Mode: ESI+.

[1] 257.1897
117.070 ... 25.8 C9H9+, 129.070 ... 24.5 C10H9+, 131.086 ... 52.9 C10H11+, 143.086 ... 25.6 C11H11+, 145.101 ... 100.0 C11H13+, 159.117 ... 37.2 C12H15+ (C6H10O lost), 171.117 ... 36.4 C13H15+ (C5H10O lost), 183.117 ... 30.8 C14H15+ (C4H10O lost), 239.179 ... 42.7 C18H23+ (H2O lost), 257.190 ... 56.9 precursor
Composition C18H25O+; not identified further. Eluted at 12.5 min.

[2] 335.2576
79.054 ... 36.7 C6H7+, 81.070 ... 83.4 C6H9+, 91.054 ... 18.2 C7H7+, 93.070 ... 50.2 C7H9+, 95.086 ... 72.1 C7H11+, 107.086 ... 29.3 C8H11+, 109.101 ... 31.5 C8H13+, 121.101 ... 23.6 C9H13+, 135.117 ... 20.2 C10H15+, 335.257 ... 100.0 precursor
Composition C21H35O3+; not identified further. Eluted at 12.5 min.

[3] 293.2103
81.070 ... 50.6 C6H9+, 93.070 ... 32.6 C7H9+, 95.049 ... 29.9 C6H7O+, 95.086 ... 39.5 C7H11+, 105.070 ... 26.4 C8H9+, 107.086 ... 30.4 C8H11+, 109.101 ... 28.1 C8H13+, 151.112 ... 53.7 C10H15O+, 275.200 ... 63.2 C18H27O2+ (H2O lost), 293.211 ... 100.0 precursor
Composition C18H29O3+; not identified further. Eluted at 12.6 min.

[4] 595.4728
79.054 ... 19.0 C6H7+, 81.070 ... 28.0 C6H9+, 93.070 ... 27.4 C7H9+, 95.086 ... 26.2 C7H11+, 105.070 ... 13.6 C8H9+, 107.086 ... 17.2 C8H11+, 109.101 ... 13.3 C8H13+, 119.086 ... 13.4 C9H11+, 121.101 ... 16.5 C9H13+, 595.473 ... 100.0 precursor
Composition C39H63O4+; not identified further. Eluted at 12.6 min.

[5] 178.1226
91.054 ... 41.4 C7H7+ (C4H9NO lost), 119.049 ... 79.3 C8H7O+ (C3H9N lost), 150.055 ... 3.5, 178.123 ... 100.0 precursor
Composition C11H16NO+; not identified further. Eluted at 12.6 min.
Structure candidates for C11H16NO [M]+, most likely first: [(E)-2-(4-hydroxyphenyl)ethenyl]-trimethylazanium, C[N+](C)(C)C=Cc1ccc(O)cc1, p=12%; trimethyl(phenacyl)azanium, C[N+](C)(C)CC(=O)c1ccccc1, p=10%; trimethyl-(4-methylbenzoyl)azanium, Cc1ccc(C(=O)[N+](C)(C)C)cc1, p=6%; (2-formylphenyl)methyl-trimethylazanium, C[N+](C)(C)Cc1ccccc1C=O, p=5%; other, p=67%

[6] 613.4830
79.054 ... 26.9 C6H7+, 81.070 ... 63.6 C6H9+, 93.070 ... 37.6 C7H9+, 95.086 ... 56.9 C7H11+, 107.086 ... 28.3 C8H11+, 109.101 ... 32.7 C8H13+, 121.101 ... 28.9 C9H13+, 133.101 ... 29.4 C10H13+, 145.101 ... 27.0 C11H13+, 613.483 ... 100.0 precursor
Composition C39H65O5+; not identified further. Eluted at 12.6 min.

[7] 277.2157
79.054 ... 45.0 C6H7+, 81.034 ... 38.1 C5H5O+, 81.070 ... 48.4 C6H9+, 93.070 ... 72.7 C7H9+, 95.049 ... 31.4 C6H7O+, 95.086 ... 25.5 C7H11+, 105.070 ... 25.4 C8H9+, 107.086 ... 37.2 C8H11+, 151.112 ... 32.4 C10H15O+, 277.216 ... 100.0 precursor
Composition C18H29O2+; not identified further. Eluted at 12.7 min.

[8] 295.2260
79.054 ... 33.0 C6H7+, 81.034 ... 47.6 C5H5O+, 81.070 ... 44.0 C6H9+, 93.070 ... 45.5 C7H9+, 95.049 ... 39.8 C6H7O+, 105.070 ... 26.0 C8H9+, 107.086 ... 32.6 C8H11+, 133.101 ... 22.7 C10H13+, 151.112 ... 41.6 C10H15O+, 277.216 ... 100.0 C18H29O2+ (H2O lost)
Composition C18H31O3+; not identified further. Eluted at 12.7 min.

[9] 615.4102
79.054 ... 45.6 C6H7+, 81.070 ... 100.0 C6H9+, 93.070 ... 61.8 C7H9+, 95.086 ... 88.6 C7H11+, 105.070 ... 36.4 C8H9+, 107.086 ... 45.2 C8H11+, 109.101 ... 49.4 C8H13+, 119.086 ... 41.0 C9H11+, 121.101 ... 44.8 C9H13+, 133.101 ... 39.7 C10H13+
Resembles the [M+NH4]+ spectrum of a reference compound (CC(CC(O)C(O)C(C)(C)O)C1CCC2(C)C3CCC4C(C)(C(=O)OC5OC(CO)C(O)C(O)C5O)C(O)CC(O)C45CC35CCC12C, m/z 702.4423); the precursor differs by -C3H5NO2. That gives C33H59O10+. The link is tentative. Eluted at 12.7 min.

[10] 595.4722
79.054 ... 20.6 C6H7+, 81.070 ... 33.0 C6H9+, 93.070 ... 28.4 C7H9+, 95.086 ... 30.1 C7H11+, 105.070 ... 15.6 C8H9+, 107.086 ... 17.7 C8H11+, 119.086 ... 16.1 C9H11+, 121.101 ... 17.9 C9H13+, 133.101 ... 15.7 C10H13+, 595.473 ... 100.0 precursor
Composition C39H63O4+; not identified further. Eluted at 12.7 min.

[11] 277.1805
79.054 ... 58.4 C6H7+, 81.070 ... 71.4 C6H9+, 91.054 ... 35.5 C7H7+, 93.070 ... 100.0 C7H9+, 95.049 ... 36.7 C6H7O+, 95.086 ... 39.5 C7H11+, 105.070 ... 35.8 C8H9+, 107.086 ... 64.6 C8H11+, 135.117 ... 34.0 C10H15+, 137.060 ... 68.6 C8H9O2+
Composition C17H25O3+; not identified further. Eluted at 12.7 min.

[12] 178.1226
91.054 ... 40.1 C7H7+ (C4H9NO lost), 119.049 ... 75.9 C8H7O+ (C3H9N lost), 178.123 ... 100.0 precursor
Composition C11H16NO+; not identified further. Eluted at 12.7 min.
Structure candidates for C11H16NO [M]+, most likely first: [(E)-2-(4-hydroxyphenyl)ethenyl]-trimethylazanium, C[N+](C)(C)C=Cc1ccc(O)cc1, p=12%; trimethyl(phenacyl)azanium, C[N+](C)(C)CC(=O)c1ccccc1, p=10%; trimethyl-(4-methylbenzoyl)azanium, Cc1ccc(C(=O)[N+](C)(C)C)cc1, p=6%; (2-formylphenyl)methyl-trimethylazanium, C[N+](C)(C)Cc1ccccc1C=O, p=5%; other, p=67%

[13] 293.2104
81.070 ... 17.3 C6H9+, 91.054 ... 9.4 C7H7+, 93.070 ... 9.4 C7H9+, 95.049 ... 9.1 C6H7O+, 95.086 ... 16.7 C7H11+, 107.086 ... 11.8 C8H11+, 109.101 ... 9.2 C8H13+, 151.112 ... 22.5 C10H15O+, 275.201 ... 12.9 C18H27O2+ (H2O lost), 293.211 ... 100.0 precursor
Composition C18H29O3+; not identified further. Eluted at 12.7 min.

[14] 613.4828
81.070 ... 54.8 C6H9+, 93.070 ... 34.1 C7H9+, 95.086 ... 53.3 C7H11+, 107.086 ... 25.3 C8H11+, 109.101 ... 28.5 C8H13+, 119.086 ... 26.0 C9H11+, 121.101 ... 26.5 C9H13+, 133.101 ... 23.9 C10H13+, 147.117 ... 24.0 C11H15+, 613.483 ... 100.0 precursor
Composition C39H65O5+; not identified further. Class: Glycerolipids. Eluted at 12.8 min.

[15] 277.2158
79.054 ... 34.5 C6H7+, 81.070 ... 33.5 C6H9+, 91.054 ... 17.4 C7H7+, 93.070 ... 58.7 C7H9+, 95.086 ... 22.9 C7H11+, 105.070 ... 15.8 C8H9+, 107.086 ... 35.7 C8H11+, 121.101 ... 23.2 C9H13+, 135.117 ... 24.5 C10H15+, 277.216 ... 100.0 precursor
Composition C18H29O2+; not identified further. Eluted at 12.8 min.

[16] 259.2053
105.070 ... 61.3 C8H9+, 117.070 ... 36.2 C9H9+, 119.086 ... 32.3 C9H11+, 145.101 ... 38.8 C11H13+, 147.117 ... 32.3 C11H15+, 159.117 ... 49.9 C12H15+, 161.133 ... 42.4 C12H17+ (C6H10O lost), 173.133 ... 28.0 C13H17+ (C5H10O lost), 241.195 ... 42.0 C18H25+ (H2O lost), 259.206 ... 100.0 precursor
Composition C18H27O+; not identified further. Class: Fatty Acyls. Eluted at 12.8 min.

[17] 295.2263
79.054 ... 41.0 C6H7+, 81.070 ... 73.4 C6H9+, 91.054 ... 28.7 C7H7+, 93.070 ... 63.3 C7H9+, 95.049 ... 30.4 C6H7O+, 95.086 ... 50.0 C7H11+, 107.085 ... 40.1 C8H11+, 109.101 ... 38.0 C8H13+, 277.216 ... 100.0 C18H29O2+ (H2O lost), 295.226 ... 69.1 precursor
Composition C18H31O3+; not identified further. Eluted at 12.8 min.

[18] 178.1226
91.054 ... 38.7 C7H7+ (C4H9NO lost), 119.049 ... 77.1 C8H7O+ (C3H9N lost), 150.055 ... 3.9, 178.123 ... 100.0 precursor
Composition C11H16NO+; not identified further. Eluted at 12.9 min.
Structure candidates for C11H16NO [M]+, most likely first: [(E)-2-(4-hydroxyphenyl)ethenyl]-trimethylazanium, C[N+](C)(C)C=Cc1ccc(O)cc1, p=12%; trimethyl(phenacyl)azanium, C[N+](C)(C)CC(=O)c1ccccc1, p=10%; trimethyl-(4-methylbenzoyl)azanium, Cc1ccc(C(=O)[N+](C)(C)C)cc1, p=6%; (2-formylphenyl)methyl-trimethylazanium, C[N+](C)(C)Cc1ccccc1C=O, p=5%; other, p=67%

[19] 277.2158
79.054 ... 43.5 C6H7+, 81.070 ... 39.4 C6H9+, 91.054 ... 20.4 C7H7+, 93.070 ... 72.8 C7H9+, 95.086 ... 27.9 C7H11+, 107.086 ... 44.8 C8H11+, 121.101 ... 33.4 C9H13+, 135.117 ... 40.6 C10H15+, 149.133 ... 20.8 C11H17+, 277.216 ... 100.0 precursor
Composition C18H29O2+; not identified further. Eluted at 13.0 min.

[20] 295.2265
79.054 ... 20.5 C6H7+, 81.070 ... 34.6 C6H9+, 93.070 ... 31.2 C7H9+, 95.049 ... 20.9 C6H7O+, 95.086 ... 29.2 C7H11+, 109.101 ... 20.2 C8H13+, 121.101 ... 18.8 C9H13+, 151.112 ... 21.1 C10H15O+, 277.216 ... 64.7 C18H29O2+ (H2O lost), 295.223 ... 100.0 precursor
Tentative: FA 18:3;O (C18H30O3, [M+H]+). Eluted at 13.0 min.

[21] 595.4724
79.054 ... 30.6 C6H7+, 81.070 ... 39.0 C6H9+, 91.054 ... 18.4 C7H7+, 93.070 ... 42.9 C7H9+, 95.086 ... 38.4 C7H11+, 105.070 ... 21.1 C8H9+, 107.086 ... 24.6 C8H11+, 119.086 ... 17.7 C9H11+, 121.101 ... 22.1 C9H13+, 595.473 ... 100.0 precursor
Composition C39H63O4+; not identified further. Eluted at 13.0 min.

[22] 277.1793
79.054 ... 5.0 C6H7+, 81.070 ... 24.0 C6H9+, 93.070 ... 5.2 C7H9+, 109.065 ... 10.6 C7H9O+, 111.044 ... 11.7 C6H7O2+, 137.060 ... 100.0 C8H9O2+, 147.117 ... 5.1 C11H15+, 203.180 ... 4.8 C15H23+ (C2H2O3 lost), 231.174 ... 6.5 C16H23O+ (CH2O2 lost), 277.180 ... 5.9 precursor
Composition C17H25O3+; not identified further. Eluted at 13.0 min.

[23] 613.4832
81.070 ... 55.3 C6H9+, 93.070 ... 37.0 C7H9+, 95.086 ... 54.6 C7H11+, 107.086 ... 30.2 C8H11+, 109.101 ... 33.5 C8H13+, 119.086 ... 27.4 C9H11+, 121.101 ... 28.7 C9H13+, 133.101 ... 26.0 C10H13+, 145.101 ... 24.0 C11H13+, 613.483 ... 100.0 precursor
Composition C39H65O5+; not identified further. Eluted at 13.1 min.

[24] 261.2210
79.054 ... 31.4 C6H7+, 81.070 ... 33.3 C6H9+, 93.070 ... 46.4 C7H9+, 95.086 ... 27.7 C7H11+, 107.086 ... 32.8 C8H11+, 121.101 ... 39.6 C9H13+, 135.117 ... 31.9 C10H15+, 149.133 ... 27.6 C11H17+, 243.211 ... 37.5 C18H27+ (H2O lost), 261.221 ... 100.0 precursor
Composition C18H29O+; not identified further. May be an in-source fragment. Eluted at 13.1 min.

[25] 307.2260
79.054 ... 86.8 C6H7+, 81.070 ... 40.1 C6H9+, 93.070 ... 49.8 C7H9+, 97.101 ... 67.7 C7H13+, 105.070 ... 37.8 C8H9+, 107.086 ... 100.0 C8H11+, 125.096 ... 89.3 C8H13O+, 149.096 ... 89.5 C10H13O+, 203.128 ... 66.4, 275.200 ... 71.5 C18H27O2+ (CH4O lost)
Composition C19H31O3+; not identified further. Eluted at 13.1 min.

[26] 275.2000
79.054 ... 28.0 C6H7+, 91.054 ... 22.6 C7H7+, 93.070 ... 19.0 C7H9+, 105.070 ... 35.3 C8H9+, 107.086 ... 23.8 C8H11+, 119.086 ... 30.3 C9H11+, 133.101 ... 32.4 C10H13+, 147.117 ... 22.0 C11H15+, 149.096 ... 48.9 C10H13O+, 275.200 ... 100.0 precursor
Composition C18H27O2+; not identified further. Eluted at 13.1 min.

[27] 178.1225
91.054 ... 42.0 C7H7+ (C4H9NO lost), 119.049 ... 77.8 C8H7O+ (C3H9N lost), 178.123 ... 100.0 precursor
Composition C11H16NO+; not identified further. Eluted at 13.1 min.
Structure candidates for C11H16NO [M]+, most likely first: [(E)-2-(4-hydroxyphenyl)ethenyl]-trimethylazanium, C[N+](C)(C)C=Cc1ccc(O)cc1, p=12%; trimethyl(phenacyl)azanium, C[N+](C)(C)CC(=O)c1ccccc1, p=10%; trimethyl-(4-methylbenzoyl)azanium, Cc1ccc(C(=O)[N+](C)(C)C)cc1, p=6%; (2-formylphenyl)methyl-trimethylazanium, C[N+](C)(C)Cc1ccccc1C=O, p=5%; other, p=67%

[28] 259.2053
105.070 ... 51.9 C8H9+, 117.070 ... 54.9 C9H9+, 119.086 ... 72.5 C9H11+, 131.086 ... 47.9 C10H11+, 133.101 ... 46.2 C10H13+, 145.101 ... 75.5 C11H13+, 159.117 ... 91.9 C12H15+, 171.117 ... 36.0 C13H15+ (C5H12O lost), 241.195 ... 45.5 C18H25+ (H2O lost), 259.206 ... 100.0 precursor
Composition C18H27O+; not identified further. Eluted at 13.2 min.

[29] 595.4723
79.054 ... 23.6 C6H7+, 81.070 ... 34.2 C6H9+, 91.054 ... 16.5 C7H7+, 93.070 ... 36.3 C7H9+, 95.086 ... 34.3 C7H11+, 107.086 ... 21.2 C8H11+, 109.101 ... 18.6 C8H13+, 119.086 ... 17.8 C9H11+, 121.101 ... 23.2 C9H13+, 595.473 ... 100.0 precursor
Composition C39H63O4+; not identified further. Eluted at 13.2 min.

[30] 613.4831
79.054 ... 21.2 C6H7+, 81.070 ... 48.5 C6H9+, 93.070 ... 31.4 C7H9+, 95.086 ... 43.0 C7H11+, 107.086 ... 22.4 C8H11+, 109.101 ... 25.7 C8H13+, 121.101 ... 22.4 C9H13+, 133.101 ... 20.2 C10H13+, 335.258 ... 20.3 C21H35O3+, 613.484 ... 100.0 precursor
Composition C39H65O5+; not identified further. Class: Glycerolipids. Eluted at 13.2 min.

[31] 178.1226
91.054 ... 41.5 C7H7+ (C4H9NO lost), 119.049 ... 74.7 C8H7O+ (C3H9N lost), 150.055 ... 3.0, 178.123 ... 100.0 precursor
Composition C11H16NO+; not identified further. Eluted at 13.3 min.
Structure candidates for C11H16NO [M]+, most likely first: [(E)-2-(4-hydroxyphenyl)ethenyl]-trimethylazanium, C[N+](C)(C)C=Cc1ccc(O)cc1, p=12%; trimethyl(phenacyl)azanium, C[N+](C)(C)CC(=O)c1ccccc1, p=10%; trimethyl-(4-methylbenzoyl)azanium, Cc1ccc(C(=O)[N+](C)(C)C)cc1, p=6%; (2-formylphenyl)methyl-trimethylazanium, C[N+](C)(C)Cc1ccccc1C=O, p=5%; other, p=67%

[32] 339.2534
79.054 ... 23.6 C6H7+, 81.070 ... 35.6 C6H9+, 93.070 ... 30.2 C7H9+, 95.086 ... 34.3 C7H11+, 107.086 ... 22.7 C8H11+, 125.096 ... 100.0 C8H13O+, 151.112 ... 29.0 C10H15O+, 247.206 ... 25.0 C17H27O+ (C3H8O3 lost), 275.200 ... 53.2 C18H27O2+ (C2H8O2 lost), 293.211 ... 47.2 C18H29O3+ (C2H6O lost)
Likely formula C20H34O4 ([M+H]+, ion C20H35O4+). Eluted at 13.3 min.

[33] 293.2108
79.054 ... 30.5 C6H7+, 81.070 ... 100.0 C6H9+, 93.070 ... 36.5 C7H9+, 95.049 ... 33.1 C6H7O+, 95.086 ... 75.0 C7H11+, 109.101 ... 34.7 C8H13+, 125.096 ... 55.3 C8H13O+, 151.112 ... 94.4 C10H15O+, 275.200 ... 49.1 C18H27O2+ (H2O lost), 293.211 ... 93.0 precursor
Composition C18H29O3+; not identified further. Eluted at 13.3 min.

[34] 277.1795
79.054 ... 8.5 C6H7+, 81.070 ... 25.9 C6H9+, 93.070 ... 10.3 C7H9+, 95.086 ... 7.8 C7H11+, 107.086 ... 7.1 C8H11+, 109.065 ... 11.8 C7H9O+, 111.044 ... 12.6 C6H7O2+, 135.117 ... 8.3 C10H15+, 137.060 ... 100.0 C8H9O2+, 277.180 ... 6.8 precursor
Composition C17H25O3+; not identified further. Eluted at 13.3 min.

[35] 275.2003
79.054 ... 14.7 C6H7+, 81.070 ... 17.1 C6H9+, 91.054 ... 18.7 C7H7+, 93.070 ... 16.1 C7H9+, 105.070 ... 23.9 C8H9+, 119.086 ... 21.2 C9H11+, 133.101 ... 18.8 C10H13+, 145.101 ... 14.4 C11H13+, 257.190 ... 23.5 C18H25O+ (H2O lost), 275.200 ... 100.0 precursor
Composition C18H27O2+; not identified further. Class: Fatty Acyls. Eluted at 13.3 min.

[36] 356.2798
81.070 ... 16.8 C6H9+, 93.070 ... 10.7 C7H9+, 95.086 ... 15.9 C7H11+, 97.101 ... 14.2 C7H13+, 107.085 ... 12.6 C8H11+, 125.096 ... 100.0 C8H13O+, 151.112 ... 13.3 C10H15O+, 177.128 ... 14.2 C12H17O+, 257.190 ... 10.9 C18H25O+ (C2H13NO3 lost), 275.200 ... 32.0 C18H27O2+ (C2H11NO2 lost)
Composition C20H38NO4+; not identified further. Eluted at 13.3 min.

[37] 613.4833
81.070 ... 66.7 C6H9+, 93.070 ... 45.0 C7H9+, 95.086 ... 65.2 C7H11+, 105.070 ... 30.2 C8H9+, 107.086 ... 30.1 C8H11+, 109.101 ... 35.9 C8H13+, 119.086 ... 32.0 C9H11+, 121.101 ... 33.1 C9H13+, 133.101 ... 33.1 C10H13+, 613.484 ... 100.0 precursor
Likely formula C39H64O5 ([M+H]+, ion C39H65O5+). Eluted at 13.4 min.

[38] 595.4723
79.054 ... 19.9 C6H7+, 81.070 ... 30.6 C6H9+, 93.070 ... 27.4 C7H9+, 95.086 ... 29.7 C7H11+, 105.070 ... 18.3 C8H9+, 107.086 ... 18.3 C8H11+, 109.101 ... 17.6 C8H13+, 121.101 ... 18.6 C9H13+, 145.101 ... 15.9 C11H13+, 595.474 ... 100.0 precursor
Composition C39H63O4+; not identified further. Class: Glycerolipids. Eluted at 13.4 min.

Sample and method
Organism: Solanum lycopersicum
Acquired on: Q Exactive
Study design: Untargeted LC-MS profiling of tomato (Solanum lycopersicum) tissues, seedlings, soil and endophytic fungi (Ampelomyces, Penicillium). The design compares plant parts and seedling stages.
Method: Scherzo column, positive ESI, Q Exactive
Material: Stem
Extract: methanol-water (1:1)
Dataset: Tomato Endophyte Positive Mode
Keywords: Tomato, Endophyte
Accession: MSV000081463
